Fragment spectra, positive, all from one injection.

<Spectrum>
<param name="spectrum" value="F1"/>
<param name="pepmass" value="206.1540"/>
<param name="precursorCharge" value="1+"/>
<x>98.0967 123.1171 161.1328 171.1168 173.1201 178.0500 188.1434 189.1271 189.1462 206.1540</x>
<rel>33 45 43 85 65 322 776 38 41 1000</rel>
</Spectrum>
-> The ion is C13H20NO+. Estimated probability 0.99. tR 2.4 min.
Peak assignments: 206.1540 = C13H20NO+ (precursor) | 189.1271 = C13H17O+ (NH3 lost) | 188.1434 = C13H18N+ (H2O lost) | 171.1168 = C13H15+ (H2O + NH3 lost) | 161.1328 = C12H17+ (CH3NO lost) | 123.1171 = C9H15+ (C4H5NO lost) | 98.0967 = C6H12N+

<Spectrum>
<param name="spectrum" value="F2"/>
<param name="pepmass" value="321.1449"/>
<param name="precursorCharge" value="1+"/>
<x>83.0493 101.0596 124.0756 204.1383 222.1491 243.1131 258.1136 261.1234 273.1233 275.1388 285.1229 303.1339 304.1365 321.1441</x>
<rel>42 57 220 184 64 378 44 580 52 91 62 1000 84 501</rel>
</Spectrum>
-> C16H21N2O5+; most likely C16H20N2O5 as [M+H]+. No structure assigned. Estimated probability 0.79. tR 2.9 min.
Peak assignments: 321.1441 = C16H21N2O5+ (precursor) | 303.1339 = C16H19N2O4+ (H2O lost) | 285.1229 = C16H17N2O3+ (2 H2O lost) | 275.1388 = C15H19N2O3+ (CH2O2 lost) | 273.1233 = C15H17N2O3+ (CH4O2 lost) | 261.1234 = C14H17N2O3+ (C2H4O2 lost) | 243.1131 = C14H15N2O2+ (C2H6O3 lost) | 222.1491 = C13H20NO2+ (C3HNO3 lost) | 204.1383 = C13H18NO+ | 124.0756 = C7H10NO+ | 101.0596 = C5H9O2+ | 83.0493 = C5H7O+

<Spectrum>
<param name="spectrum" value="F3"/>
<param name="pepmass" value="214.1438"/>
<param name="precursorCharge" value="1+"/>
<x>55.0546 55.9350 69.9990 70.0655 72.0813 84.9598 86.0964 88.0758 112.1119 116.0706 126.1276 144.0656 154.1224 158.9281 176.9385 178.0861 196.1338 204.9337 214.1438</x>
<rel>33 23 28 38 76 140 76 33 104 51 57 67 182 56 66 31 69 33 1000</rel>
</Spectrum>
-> The ion is C11H20NO3+. Estimated probability 0.99. tR 0.6 min.
Peak assignments: 214.1438 = C11H20NO3+ (precursor) | 196.1338 = C11H18NO2+ (H2O lost) | 154.1224 = C9H16NO+ (C2H4O2 lost) | 144.0656 = C6H10NO3+ (C5H10 lost) | 126.1276 = C8H16N+ (C3H4O3 lost) | 116.0706 = C5H10NO2+ (C6H10O lost) | 112.1119 = C7H14N+ | 88.0758 = C4H10NO+ | 86.0964 = C5H12N+ | 72.0813 = C4H10N+ | 70.0655 = C4H8N+ | 55.0546 = C4H7+

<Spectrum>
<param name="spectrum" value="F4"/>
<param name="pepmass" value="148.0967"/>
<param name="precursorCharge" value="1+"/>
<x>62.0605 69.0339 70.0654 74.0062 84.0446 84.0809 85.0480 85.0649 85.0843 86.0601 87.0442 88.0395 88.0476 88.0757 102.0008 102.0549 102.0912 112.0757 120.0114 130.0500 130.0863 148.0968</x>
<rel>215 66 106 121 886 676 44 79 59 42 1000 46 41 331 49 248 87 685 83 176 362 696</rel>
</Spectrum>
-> The ion is C6H14NO3+. Estimated probability 1.00. tR 0.3 min.
Peak assignments: 148.0968 = C6H14NO3+ (precursor) | 130.0863 = C6H12NO2+ (H2O lost) | 112.0757 = C6H10NO+ (2 H2O lost) | 102.0912 = C5H12NO+ (CH2O2 lost) | 102.0549 = C4H8NO2+ (C2H6O lost) | 88.0757 = C4H10NO+ (C2H4O2 lost) | 88.0395 = C3H6NO2+ (C3H8O lost) | 87.0442 = C4H7O2+ (C2H7NO lost) | 86.0601 = C4H8NO+ (C2H6O2 lost) | 85.0649 = C5H9O+ (CH5NO2 lost) | 84.0809 = C5H10N+ (CH2O2 + H2O lost) | 84.0446 = C4H6NO+ (C2H8O2 lost) | 70.0654 = C4H8N+ (C2H6O3 lost) | 69.0339 = C4H5O+ (C2H9NO2 lost) | 62.0605 = C2H8NO+ (C4H6O2 lost)

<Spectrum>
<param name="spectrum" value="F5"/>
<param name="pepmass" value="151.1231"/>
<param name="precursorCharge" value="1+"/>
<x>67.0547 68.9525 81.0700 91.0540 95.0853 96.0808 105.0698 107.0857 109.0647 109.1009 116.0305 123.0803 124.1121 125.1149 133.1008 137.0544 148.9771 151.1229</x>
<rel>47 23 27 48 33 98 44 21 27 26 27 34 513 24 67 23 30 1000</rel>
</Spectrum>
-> The ion is C9H15N2+. Estimated probability 0.99. tR 2.8 min.
Peak assignments: 151.1229 = C9H15N2+ (precursor) | 124.1121 = C8H14N+ (HCN lost) | 109.1009 = C8H13+ (CH2N2 lost) | 107.0857 = C8H11+ (CH4N2 lost) | 105.0698 = C8H9+ (CH6N2 lost) | 96.0808 = C6H10N+ (C3H5N lost) | 95.0853 = C7H11+ (C2H4N2 lost) | 91.0540 = C7H7+ (C2H8N2 lost) | 81.0700 = C6H9+ (C3H6N2 lost) | 67.0547 = C5H7+ (C4H8N2 lost)

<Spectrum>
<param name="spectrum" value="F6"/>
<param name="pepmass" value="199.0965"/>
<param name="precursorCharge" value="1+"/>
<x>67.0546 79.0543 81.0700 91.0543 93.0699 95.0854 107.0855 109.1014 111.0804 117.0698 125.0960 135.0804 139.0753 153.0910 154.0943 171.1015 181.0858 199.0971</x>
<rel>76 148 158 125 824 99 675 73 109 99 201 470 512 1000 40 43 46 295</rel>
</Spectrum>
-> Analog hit: Hydroxyphenyllactic acid | O=C(O)C(O)Cc1ccc(O)cc1 | [M+H]+ | delta +16.0313 | +CH4. Ion C10H15O4+, neutral C10H14O4. The scaffold is a hypothesis. tR 2.4 min.
Peak assignments: 199.0971 = C10H15O4+ (precursor) | 181.0858 = C10H13O3+ (H2O lost) | 153.0910 = C9H13O2+ (CH2O2 lost) | 139.0753 = C8H11O2+ (C2H4O2 lost) | 135.0804 = C9H11O+ (CH2O2 + H2O lost) | 125.0960 = C8H13O+ (C2H2O3 lost) | 111.0804 = C7H11O+ (C3H4O3 lost) | 109.1014 = C8H13+ (C2H2O4 lost) | 107.0855 = C8H11+ (C2H4O4 lost) | 95.0854 = C7H11+ | 93.0699 = C7H9+ | 91.0543 = C7H7+ | 81.0700 = C6H9+ | 79.0543 = C6H7+ | 67.0546 = C5H7+

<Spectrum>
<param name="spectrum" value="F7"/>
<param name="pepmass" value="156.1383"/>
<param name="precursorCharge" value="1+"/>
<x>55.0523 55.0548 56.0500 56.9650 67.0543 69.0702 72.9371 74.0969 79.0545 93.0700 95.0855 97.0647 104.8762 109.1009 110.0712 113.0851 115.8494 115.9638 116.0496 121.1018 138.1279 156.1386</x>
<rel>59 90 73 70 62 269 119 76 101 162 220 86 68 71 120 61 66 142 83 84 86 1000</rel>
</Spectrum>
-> The ion is C9H18NO+. Estimated probability 1.00. tR 1.8 min.
Peak assignments: 156.1386 = C9H18NO+ (precursor) | 138.1279 = C9H16N+ (H2O lost) | 121.1018 = C9H13+ (H2O + NH3 lost) | 109.1009 = C8H13+ (CH5NO lost) | 97.0647 = C6H9O+ (C3H9N lost) | 95.0855 = C7H11+ (C2H7NO lost) | 93.0700 = C7H9+ (C2H9NO lost) | 79.0545 = C6H7+ (C3H11NO lost) | 74.0969 = C4H12N+ (C5H6O lost) | 69.0702 = C5H9+ (C4H9NO lost) | 67.0543 = C5H7+ (C4H11NO lost) | 56.0500 = C3H6N+ | 55.0548 = C4H7+
Ranked candidates for C9H19NO2 [M+H-H2O]+: 9-aminononanoic acid, NCCCCCCCCC(=O)O (39%) | something else (61%)

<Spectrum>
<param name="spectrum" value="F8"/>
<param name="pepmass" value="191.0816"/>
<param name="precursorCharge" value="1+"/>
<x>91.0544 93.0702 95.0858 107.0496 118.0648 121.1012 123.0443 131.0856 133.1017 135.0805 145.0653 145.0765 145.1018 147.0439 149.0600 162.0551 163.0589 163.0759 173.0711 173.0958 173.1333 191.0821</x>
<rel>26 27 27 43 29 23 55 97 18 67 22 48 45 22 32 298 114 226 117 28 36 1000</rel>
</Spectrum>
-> The ion is C10H11N2O2+. Estimated probability 1.00. tR 2.8 min.
Peak assignments: 191.0821 = C10H11N2O2+ (precursor) | 173.0711 = C10H9N2O+ (H2O lost) | 162.0551 = C9H8NO2+ (CH3N lost) | 149.0600 = C9H9O2+ (CH2N2 lost) | 147.0439 = C9H7O2+ (CH4N2 lost) | 145.0765 = C9H9N2+ (CH2O2 lost) | 135.0805 = C9H11O+ (CN2O lost) | 123.0443 = C7H7O2+ (C3H4N2 lost) | 118.0648 = C8H8N+ (C2H3NO2 lost) | 107.0496 = C7H7O+ (C3H4N2O lost) | 95.0858 = C7H11+ (C3N2O2 lost) | 93.0702 = C7H9+ (C3H2N2O2 lost) | 91.0544 = C7H7+

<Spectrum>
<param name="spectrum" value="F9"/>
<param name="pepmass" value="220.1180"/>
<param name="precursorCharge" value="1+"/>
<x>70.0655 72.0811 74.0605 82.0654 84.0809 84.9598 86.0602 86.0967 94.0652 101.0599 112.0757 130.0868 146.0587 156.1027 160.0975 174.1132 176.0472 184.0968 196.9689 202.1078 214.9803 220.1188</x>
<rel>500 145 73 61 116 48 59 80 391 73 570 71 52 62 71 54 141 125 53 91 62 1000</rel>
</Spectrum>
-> C9H18NO5+; most likely C9H17NO5 as [M+H]+. No structure assigned. Estimated probability 0.95. tR 0.3 min.
Peak assignments: 220.1188 = C9H18NO5+ (precursor) | 202.1078 = C9H16NO4+ (H2O lost) | 184.0968 = C9H14NO3+ (2 H2O lost) | 174.1132 = C8H16NO3+ (CH2O2 lost) | 160.0975 = C7H14NO3+ (C2H4O2 lost) | 156.1027 = C8H14NO2+ (CH2O2 + H2O lost) | 130.0868 = C6H12NO2+ (C3H6O3 lost) | 112.0757 = C6H10NO+ | 101.0599 = C5H9O2+ | 94.0652 = C6H8N+ | 86.0967 = C5H12N+ | 86.0602 = C4H8NO+ | 84.0809 = C5H10N+ | 82.0654 = C5H8N+ | 74.0605 = C3H8NO+ | 72.0811 = C4H10N+ | 70.0655 = C4H8N+

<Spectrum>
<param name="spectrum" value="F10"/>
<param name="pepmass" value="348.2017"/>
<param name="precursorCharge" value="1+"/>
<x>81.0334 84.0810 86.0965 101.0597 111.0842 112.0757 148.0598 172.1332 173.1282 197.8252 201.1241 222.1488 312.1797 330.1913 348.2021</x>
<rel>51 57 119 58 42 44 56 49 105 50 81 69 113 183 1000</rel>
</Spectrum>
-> Formula only (level 4): C16H29NO7, [M+H]+. tR 0.5 min.
Peak assignments: 348.2021 = C16H30NO7+ (precursor) | 330.1913 = C16H28NO6+ (H2O lost) | 312.1797 = C16H26NO5+ (2 H2O lost) | 222.1488 = C13H20NO2+ | 172.1332 = C9H18NO2+ | 148.0598 = C5H10NO4+ | 112.0757 = C6H10NO+ | 101.0597 = C5H9O2+ | 86.0965 = C5H12N+ | 84.0810 = C5H10N+ | 81.0334 = C5H5O+

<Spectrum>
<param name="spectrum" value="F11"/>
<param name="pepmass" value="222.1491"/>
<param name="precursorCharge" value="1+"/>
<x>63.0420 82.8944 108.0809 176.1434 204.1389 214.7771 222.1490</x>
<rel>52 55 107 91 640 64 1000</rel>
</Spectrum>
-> The ion is C13H20NO2+. Estimated probability 0.97. tR 2.5 min.
Peak assignments: 222.1490 = C13H20NO2+ (precursor) | 204.1389 = C13H18NO+ (H2O lost) | 176.1434 = C12H18N+ (CH2O2 lost) | 108.0809 = C7H10N+

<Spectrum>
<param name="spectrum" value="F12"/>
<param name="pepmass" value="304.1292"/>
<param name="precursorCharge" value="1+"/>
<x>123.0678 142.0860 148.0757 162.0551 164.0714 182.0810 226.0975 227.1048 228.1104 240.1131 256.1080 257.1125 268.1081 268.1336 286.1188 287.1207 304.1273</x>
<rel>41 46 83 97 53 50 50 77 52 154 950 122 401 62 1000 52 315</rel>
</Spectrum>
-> Ion formula probably C15H18N3O4+. Estimated probability 0.84. tR 2.7 min.
Peak assignments: 304.1273 = C15H18N3O4+ (precursor) | 286.1188 = C15H16N3O3+ (H2O lost) | 268.1081 = C15H14N3O2+ (2 H2O lost) | 256.1080 = C14H14N3O2+ (CH4O2 lost) | 240.1131 = C14H14N3O+ (CH2O2 + H2O lost) | 226.0975 = C13H12N3O+ (C2H6O3 lost) | 182.0810 = C9H12NO3+ | 164.0714 = C9H10NO2+ | 162.0551 = C9H8NO2+ | 148.0757 = C9H10NO+ | 142.0860 = C7H12NO2+

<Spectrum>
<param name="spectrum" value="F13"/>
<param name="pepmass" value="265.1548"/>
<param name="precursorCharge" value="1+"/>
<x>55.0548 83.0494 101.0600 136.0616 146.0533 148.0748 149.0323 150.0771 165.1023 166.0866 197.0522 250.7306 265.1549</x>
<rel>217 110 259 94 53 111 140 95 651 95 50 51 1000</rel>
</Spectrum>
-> The ion is C14H21N2O3+. Estimated probability 0.96. tR 0.5 min.
Peak assignments: 265.1549 = C14H21N2O3+ (precursor) | 166.0866 = C9H12NO2+ (C5H9NO lost) | 165.1023 = C9H13N2O+ | 148.0748 = C9H10NO+ | 101.0600 = C5H9O2+ | 83.0494 = C5H7O+ | 55.0548 = C4H7+

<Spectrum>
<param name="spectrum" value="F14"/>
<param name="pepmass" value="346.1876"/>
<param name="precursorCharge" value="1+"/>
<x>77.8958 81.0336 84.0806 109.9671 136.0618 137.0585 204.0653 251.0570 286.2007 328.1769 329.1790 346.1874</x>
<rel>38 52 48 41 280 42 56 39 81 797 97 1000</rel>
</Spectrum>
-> Best formula C17H23N5O3 as [M+H]+; not identified further. tR 3.0 min.
Peak assignments: 346.1874 = C17H24N5O3+ (precursor) | 328.1769 = C17H22N5O2+ (H2O lost) | 204.0653 = C11H10NO3+ | 136.0618 = C5H6N5+ | 84.0806 = C5H10N+ | 81.0336 = C5H5O+

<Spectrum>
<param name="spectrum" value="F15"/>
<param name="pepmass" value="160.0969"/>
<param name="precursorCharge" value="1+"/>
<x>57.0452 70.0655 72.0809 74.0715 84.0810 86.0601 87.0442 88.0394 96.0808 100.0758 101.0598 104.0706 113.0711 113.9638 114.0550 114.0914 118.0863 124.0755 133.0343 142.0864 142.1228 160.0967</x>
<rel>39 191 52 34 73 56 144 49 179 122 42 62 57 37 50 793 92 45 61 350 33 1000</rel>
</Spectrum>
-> The ion is C7H14NO3+. May be an in-source fragment. Estimated probability 1.00. tR 0.3 min.
Peak assignments: 160.0967 = C7H14NO3+ (precursor) | 142.0864 = C7H12NO2+ (H2O lost) | 124.0755 = C7H10NO+ (2 H2O lost) | 118.0863 = C5H12NO2+ (C2H2O lost) | 114.0914 = C6H12NO+ (CH2O2 lost) | 114.0550 = C5H8NO2+ (C2H6O lost) | 104.0706 = C4H10NO2+ (C3H4O lost) | 101.0598 = C5H9O2+ (C2H5NO lost) | 100.0758 = C5H10NO+ (C2H4O2 lost) | 96.0808 = C6H10N+ (CH2O2 + H2O lost) | 88.0394 = C3H6NO2+ (C4H8O lost) | 87.0442 = C4H7O2+ (C3H7NO lost) | 86.0601 = C4H8NO+ (C3H6O2 lost) | 84.0810 = C5H10N+ (C2H4O3 lost) | 72.0809 = C4H10N+ (C3H4O3 lost) | 70.0655 = C4H8N+ (C3H6O3 lost)

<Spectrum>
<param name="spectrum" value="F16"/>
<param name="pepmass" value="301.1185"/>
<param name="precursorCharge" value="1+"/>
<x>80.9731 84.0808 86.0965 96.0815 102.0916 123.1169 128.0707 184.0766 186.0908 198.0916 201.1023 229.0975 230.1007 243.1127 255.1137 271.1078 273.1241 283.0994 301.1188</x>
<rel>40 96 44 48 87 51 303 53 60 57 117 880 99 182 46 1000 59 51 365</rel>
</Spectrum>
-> Ion formula probably C16H17N2O4+. Another ion of the same compound would help confirm this. Estimated probability 0.77. tR 2.7 min.
Peak assignments: 301.1188 = C16H17N2O4+ (precursor) | 273.1241 = C15H17N2O3+ (CO lost) | 271.1078 = C15H15N2O3+ (CH2O lost) | 255.1137 = C15H15N2O2+ (CH2O2 lost) | 243.1127 = C14H15N2O2+ (C2H2O2 lost) | 229.0975 = C13H13N2O2+ (C3H4O2 lost) | 201.1023 = C12H13N2O+ | 198.0916 = C13H12NO+ | 186.0908 = C12H12NO+ | 184.0766 = C12H10NO+ | 128.0707 = C6H10NO2+ | 96.0815 = C6H10N+ | 84.0808 = C5H10N+

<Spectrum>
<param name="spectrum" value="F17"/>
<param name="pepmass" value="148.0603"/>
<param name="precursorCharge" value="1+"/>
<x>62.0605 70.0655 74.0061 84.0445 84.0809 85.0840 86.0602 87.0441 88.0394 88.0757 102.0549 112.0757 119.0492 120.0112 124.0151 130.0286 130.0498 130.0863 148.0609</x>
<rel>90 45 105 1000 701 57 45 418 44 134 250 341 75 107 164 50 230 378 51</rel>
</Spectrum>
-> C5H10NO4+; most likely C5H9NO4 as [M+H]+. No structure assigned. Estimated probability 0.96. tR 0.3 min.
Peak assignments: 148.0609 = C5H10NO4+ (precursor) | 130.0498 = C5H8NO3+ (H2O lost) | 102.0549 = C4H8NO2+ (CH2O2 lost) | 88.0394 = C3H6NO2+ (C2H4O2 lost) | 87.0441 = C4H7O2+ (CH3NO2 lost) | 86.0602 = C4H8NO+ (CH2O3 lost) | 84.0445 = C4H6NO+ (CH2O2 + H2O lost) | 70.0655 = C4H8N+ (CH2O4 lost) | 62.0605 = C2H8NO+ (C3H2O3 lost)
Ranked candidates for C5H9NO4 [M+H]+: glutamic acid, NC(CCC(=O)O)C(=O)O (35%) | 4-Hydroxyglutamate semialdehyde, NC(CC(O)C=O)C(=O)O (5%) | something else (60%)

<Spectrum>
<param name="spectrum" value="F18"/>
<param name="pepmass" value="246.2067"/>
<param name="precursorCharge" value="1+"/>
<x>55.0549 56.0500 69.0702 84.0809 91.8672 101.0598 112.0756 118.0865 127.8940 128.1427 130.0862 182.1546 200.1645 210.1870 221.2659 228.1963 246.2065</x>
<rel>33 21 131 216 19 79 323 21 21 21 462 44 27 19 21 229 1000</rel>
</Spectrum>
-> C13H28NO3+; most likely C13H27NO3 as [M+H]+. No structure assigned. Estimated probability 0.99. tR 2.8 min.
Peak assignments: 246.2065 = C13H28NO3+ (precursor) | 228.1963 = C13H26NO2+ (H2O lost) | 200.1645 = C11H22NO2+ (C2H6O lost) | 182.1546 = C11H20NO+ (C2H8O2 lost) | 130.0862 = C6H12NO2+ | 128.1427 = C8H18N+ | 118.0865 = C5H12NO2+ | 112.0756 = C6H10NO+ | 101.0598 = C5H9O2+ | 84.0809 = C5H10N+ | 69.0702 = C5H9+ | 56.0500 = C3H6N+ | 55.0549 = C4H7+

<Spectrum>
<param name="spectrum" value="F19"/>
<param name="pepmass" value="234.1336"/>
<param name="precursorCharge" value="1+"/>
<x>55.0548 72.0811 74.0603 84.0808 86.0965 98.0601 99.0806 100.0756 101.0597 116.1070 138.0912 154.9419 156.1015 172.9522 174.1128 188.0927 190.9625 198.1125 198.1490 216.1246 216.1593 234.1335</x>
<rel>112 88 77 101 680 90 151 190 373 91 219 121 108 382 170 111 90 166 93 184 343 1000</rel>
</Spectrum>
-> The ion is C10H20NO5+. Estimated probability 0.99. tR 0.4 min.
Peak assignments: 234.1335 = C10H20NO5+ (precursor) | 198.1125 = C10H16NO3+ (2 H2O lost) | 188.0927 = C8H14NO4+ (C2H6O lost) | 174.1128 = C8H16NO3+ (C2H4O2 lost) | 156.1015 = C8H14NO2+ (C2H6O3 lost) | 138.0912 = C8H12NO+ (C2H8O4 lost) | 116.1070 = C6H14NO+ | 101.0597 = C5H9O2+ | 100.0756 = C5H10NO+ | 99.0806 = C6H11O+ | 98.0601 = C5H8NO+ | 86.0965 = C5H12N+ | 84.0808 = C5H10N+ | 74.0603 = C3H8NO+ | 72.0811 = C4H10N+ | 55.0548 = C4H7+

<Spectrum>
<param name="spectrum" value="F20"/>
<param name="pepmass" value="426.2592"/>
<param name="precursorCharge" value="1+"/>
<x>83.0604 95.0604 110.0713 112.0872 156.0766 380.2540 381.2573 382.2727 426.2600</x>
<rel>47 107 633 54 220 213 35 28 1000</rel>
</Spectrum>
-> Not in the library, but it fragments like 3-hydroxytetradecanoyl histidine (CCCCCCCCCCCC(O)CC(=O)NC(Cc1c[nH]cn1)C(=O)O) offset by +43.9898 = +CO2. That gives C21H35N3O6 ([M+H]+). The link is tentative. tR 3.0 min.
Peak assignments: 426.2600 = C21H36N3O6+ (precursor) | 380.2540 = C20H34N3O4+ (CH2O2 lost) | 156.0766 = C6H10N3O2+ | 112.0872 = C5H10N3+ | 110.0713 = C5H8N3+ | 95.0604 = C5H7N2+ | 83.0604 = C4H7N2+

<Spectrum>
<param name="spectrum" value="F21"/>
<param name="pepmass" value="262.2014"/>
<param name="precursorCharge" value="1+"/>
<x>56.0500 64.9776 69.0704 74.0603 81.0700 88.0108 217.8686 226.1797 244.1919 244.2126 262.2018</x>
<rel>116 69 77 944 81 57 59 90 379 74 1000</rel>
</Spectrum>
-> C13H28NO4+; most likely C13H27NO4 as [M+H]+. No structure assigned. Estimated probability 0.92. tR 2.4 min.
Peak assignments: 262.2018 = C13H28NO4+ (precursor) | 226.1797 = C13H24NO2+ (2 H2O lost) | 81.0700 = C6H9+ | 74.0603 = C3H8NO+ | 69.0704 = C5H9+ | 56.0500 = C3H6N+

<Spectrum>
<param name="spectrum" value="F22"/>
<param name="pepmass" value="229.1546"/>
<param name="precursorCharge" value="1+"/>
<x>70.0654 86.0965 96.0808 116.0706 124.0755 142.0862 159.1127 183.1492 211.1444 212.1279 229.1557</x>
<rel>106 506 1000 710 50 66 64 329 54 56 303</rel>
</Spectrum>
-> C11H21N2O3+; most likely C11H20N2O3 as [M+H]+. No structure assigned. Likely class: Carboxylic acids and derivatives. Estimated probability 0.95. tR 0.6 min.
Peak assignments: 229.1557 = C11H21N2O3+ (precursor) | 212.1279 = C11H18NO3+ (NH3 lost) | 211.1444 = C11H19N2O2+ (H2O lost) | 183.1492 = C10H19N2O+ (CH2O2 lost) | 159.1127 = C7H15N2O2+ (C4H6O lost) | 142.0862 = C7H12NO2+ (C4H9NO lost) | 124.0755 = C7H10NO+ | 116.0706 = C5H10NO2+ | 96.0808 = C6H10N+ | 86.0965 = C5H12N+ | 70.0654 = C4H8N+
Ranked candidates for C11H20N2O3 [M+H]+: Leucylproline, CC(C)CC(N)C(=O)N1CCCC1C(=O)O (13%) | H-Ile-Pro-OH, CCC(C)C(N)C(=O)N1CCCC1C(=O)O (5%) | something else (82%)

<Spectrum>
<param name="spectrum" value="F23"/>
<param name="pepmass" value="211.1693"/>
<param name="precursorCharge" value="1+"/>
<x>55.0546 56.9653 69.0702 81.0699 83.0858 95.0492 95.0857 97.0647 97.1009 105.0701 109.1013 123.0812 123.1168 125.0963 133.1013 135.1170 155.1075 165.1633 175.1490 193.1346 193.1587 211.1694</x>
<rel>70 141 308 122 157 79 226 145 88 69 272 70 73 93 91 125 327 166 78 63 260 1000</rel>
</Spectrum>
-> The ion is C13H23O2+. Estimated probability 1.00. tR 2.5 min.
Peak assignments: 211.1694 = C13H23O2+ (precursor) | 193.1587 = C13H21O+ (H2O lost) | 175.1490 = C13H19+ (2 H2O lost) | 165.1633 = C12H21+ (CH2O2 lost) | 155.1075 = C9H15O2+ (C4H8 lost) | 135.1170 = C10H15+ (C3H8O2 lost) | 133.1013 = C10H13+ (C3H10O2 lost) | 125.0963 = C8H13O+ (C5H10O lost) | 123.1168 = C9H15+ (C4H8O2 lost) | 123.0812 = C8H11O+ (C5H12O lost) | 109.1013 = C8H13+ | 105.0701 = C8H9+ | 97.1009 = C7H13+ | 97.0647 = C6H9O+ | 95.0857 = C7H11+ | 95.0492 = C6H7O+ | 83.0858 = C6H11+ | 81.0699 = C6H9+ | 69.0702 = C5H9+ | 55.0546 = C4H7+

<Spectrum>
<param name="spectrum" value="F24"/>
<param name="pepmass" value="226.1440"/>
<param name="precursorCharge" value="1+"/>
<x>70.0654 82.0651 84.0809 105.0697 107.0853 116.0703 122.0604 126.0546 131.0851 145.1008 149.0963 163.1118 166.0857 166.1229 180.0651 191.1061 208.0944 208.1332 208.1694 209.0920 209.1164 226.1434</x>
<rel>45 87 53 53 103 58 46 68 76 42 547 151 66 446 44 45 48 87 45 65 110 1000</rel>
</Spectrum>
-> The ion is C12H20NO3+. Estimated probability 0.98. tR 0.5 min.
Peak assignments: 226.1434 = C12H20NO3+ (precursor) | 209.1164 = C12H17O3+ (NH3 lost) | 208.1332 = C12H18NO2+ (H2O lost) | 191.1061 = C12H15O2+ (H2O + NH3 lost) | 166.1229 = C10H16NO+ (C2H4O2 lost) | 166.0857 = C9H12NO2+ (C3H8O lost) | 163.1118 = C11H15O+ (CH5NO2 lost) | 149.0963 = C10H13O+ (C2H7NO2 lost) | 145.1008 = C11H13+ (CH7NO3 lost) | 131.0851 = C10H11+ (C2H9NO3 lost) | 126.0546 = C6H8NO2+ | 122.0604 = C7H8NO+ | 116.0703 = C5H10NO2+ | 107.0853 = C8H11+ | 105.0697 = C8H9+ | 84.0809 = C5H10N+ | 82.0651 = C5H8N+ | 70.0654 = C4H8N+

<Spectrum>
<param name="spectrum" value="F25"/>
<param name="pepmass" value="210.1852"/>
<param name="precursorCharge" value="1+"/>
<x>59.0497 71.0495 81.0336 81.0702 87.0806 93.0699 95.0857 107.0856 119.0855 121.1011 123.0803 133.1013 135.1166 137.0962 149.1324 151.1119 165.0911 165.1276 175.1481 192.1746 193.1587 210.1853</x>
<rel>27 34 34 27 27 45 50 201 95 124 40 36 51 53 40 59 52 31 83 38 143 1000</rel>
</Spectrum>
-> The ion is C13H24NO+. Estimated probability 0.99. tR 3.1 min.
Peak assignments: 210.1853 = C13H24NO+ (precursor) | 193.1587 = C13H21O+ (NH3 lost) | 192.1746 = C13H22N+ (H2O lost) | 175.1481 = C13H19+ (H2O + NH3 lost) | 165.1276 = C11H17O+ (C2H7N lost) | 151.1119 = C10H15O+ (C3H9N lost) | 149.1324 = C11H17+ (C2H7NO lost) | 137.0962 = C9H13O+ (C4H11N lost) | 135.1166 = C10H15+ (C3H9NO lost) | 133.1013 = C10H13+ (C3H11NO lost) | 123.0803 = C8H11O+ (C5H13N lost) | 121.1011 = C9H13+ (C4H11NO lost) | 107.0856 = C8H11+ | 95.0857 = C7H11+ | 93.0699 = C7H9+ | 87.0806 = C5H11O+ | 81.0702 = C6H9+ | 81.0336 = C5H5O+ | 71.0495 = C4H7O+ | 59.0497 = C3H7O+

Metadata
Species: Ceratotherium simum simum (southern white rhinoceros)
Mass spectrometer: Q Exactive
Sex: female
Extract: methanol-water (1:1)
Method: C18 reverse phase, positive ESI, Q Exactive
Health: healthy
Latitude and longitude as deposited: 32.88 N, 117.23 W
Material: feces
Setting: zoo
Dataset: SD Zoo - Rhino fecal samples 2019
MassIVE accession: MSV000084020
